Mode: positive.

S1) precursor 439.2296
186.0493/1
201.0358/1
203.0524/3 (C6H12NaO6+)
259.1662/5 (C15H24NaO2+ (loss of C6H12O6))
260.1691/1
261.1820/3 (C15H26NaO2+ (loss of C6H10O6))
277.1771/4 (C15H26NaO3+ (loss of C6H10O5))
369.1877/10 (C17H30NaO7+ (loss of C4H6O))
370.1910/2
439.2292/100 (precursor)
Likely formula C21H36O8 ([M+Na]+, ion C21H36NaO8+). Likely class: Prenol lipids. Estimated probability 0.95. RT = 217 s

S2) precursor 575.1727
153.0185/2 (C7H5O4+)
173.0195/12
229.0662/2
281.0772/21 (C15H14NaO4+)
282.0814/3
317.0832/40 (C11H18NaO9+)
318.0876/5
443.1297/5 (C21H24NaO9+ (loss of C5H8O4))
467.1132/5
575.1729/100 (precursor)
Likely formula C26H32O13 ([M+Na]+, ion C26H32NaO13+). Estimated probability 0.97. RT = 221 s

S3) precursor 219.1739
105.0696/100 (C8H9+ (loss of C7H14O))
106.0739/15
107.0854/22 (C8H11+ (loss of C7H12O))
117.0690/17 (C9H9+ (loss of C6H14O))
119.0847/25 (C9H11+ (loss of C6H12O))
131.0848/18 (C10H11+ (loss of C5H12O))
133.1006/72 (C10H13+ (loss of C5H10O))
134.1055/21
145.0988/17
173.0586/16
Composition C15H23O+; not identified further. Estimated probability 1.00. RT = 222 s

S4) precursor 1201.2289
153.0182/68 (C7H5O4+)
154.0212/5
207.0289/11 (C10H7O5+)
219.0633/7
263.0533/9
281.0652/100 (C13H13O7+)
282.0682/15
299.0760/89 (C13H15O8+)
300.0796/15
303.0508/11 (C15H11O7+)
Composition C56H49O30+; not identified further. Estimated probability 0.99. RT = 224 s.
Candidates for C28H24O15 [2M+H]+, with the chance of each: 2''-O-Galloylquercitrin, CC1OC(Oc2c(-c3ccc(O)c(O)c3)oc3cc(O)cc(O)c3c2=O)C(OC(=O)c2cc(O)c(O)c(O)c2)C(O)C1O 30%; none of these 70%

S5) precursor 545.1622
174.0747/3
192.0855/2
229.0698/3 (C10H13O6+)
251.0697/10 (C16H11O3+)
302.1978/20
303.1994/5
317.0837/62 (C11H18NaO9+)
318.0885/7
543.3138/27
545.1610/100 (precursor)
Likely formula C25H30O12 ([M+Na]+, ion C25H30NaO12+). Estimated probability 0.97. RT = 228 s

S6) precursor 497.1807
131.0482/8 (C9H7O+)
137.0598/10 (C8H9O2+)
143.0861/3
153.0182/100 (C7H5O4+)
154.0212/8
163.0747/25 (C10H11O2+)
171.0795/8 (C12H11O+)
175.0749/13 (C11H11O2+)
177.0901/14 (C11H13O2+)
203.1073/7 (C13H15O2+)
Composition C27H29O9+; not identified further. Estimated probability 0.94. RT = 228 s

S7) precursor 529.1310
153.0173/20 (C7H5O4+)
173.0208/64 (C8H6NaO3+)
190.0227/14 (C8H7NaO4+•)
281.0755/65
282.0796/18
443.1300/43 (C21H24NaO9+ (loss of C3H2O3))
485.1397/100 (C23H26NaO10+ (loss of CO2))
486.1483/23
527.3134/35
529.1300/54 (precursor)
Likely formula C24H26O12 ([M+Na]+, ion C24H26NaO12+). Estimated probability 0.95. RT = 246 s

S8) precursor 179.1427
95.0864/30 (C7H11+ (loss of C5H8O))
105.0690/66 (C8H9+ (loss of C4H10O))
107.0845/65 (C8H11+ (loss of C4H8O))
119.0862/31 (C9H11+ (loss of C3H8O))
121.0634/29
121.1004/71 (C9H13+ (loss of C3H6O))
135.1170/100 (C10H15+ (loss of C2H4O))
145.1026/47
163.1129/66
179.1395/23
Composition C12H19O+; not identified further. Estimated probability 1.00. RT = 263 s.
Candidates for C12H18O [M+H]+, with the chance of each: Propofol, CC(C)c1cccc(C(C)C)c1O 10%; 3-(6,6-dimethyl-2-bicyclo[3.1.1]hept-2-enyl)propanal, CC1(C)C2CC=C(CCC=O)C1C2 7%; 1-Adamantyl methyl ketone, CC(=O)C12CC3CC(CC(C3)C1)C2 5%; Tricycloekasantal, CC1(CCC=O)C2CC3C(C2)C31C 5%; 2-(3-methyl-6-prop-1-en-2-ylcyclohex-2-en-1-yl)acetaldehyde, C=C(C)C1CCC(C)=CC1CC=O 4%; none of these 69%

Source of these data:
Organism: Acer (maple)
MS platform: maXis
This injection: method: C18 reversed phase LC, maXis Q-TOF, ESI positive; extract: dichloromethane-methanol (2:1); material: maple leaves
Data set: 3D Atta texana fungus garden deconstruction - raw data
Keywords: Atta texana, Fungus-growing Atta texana
Accession: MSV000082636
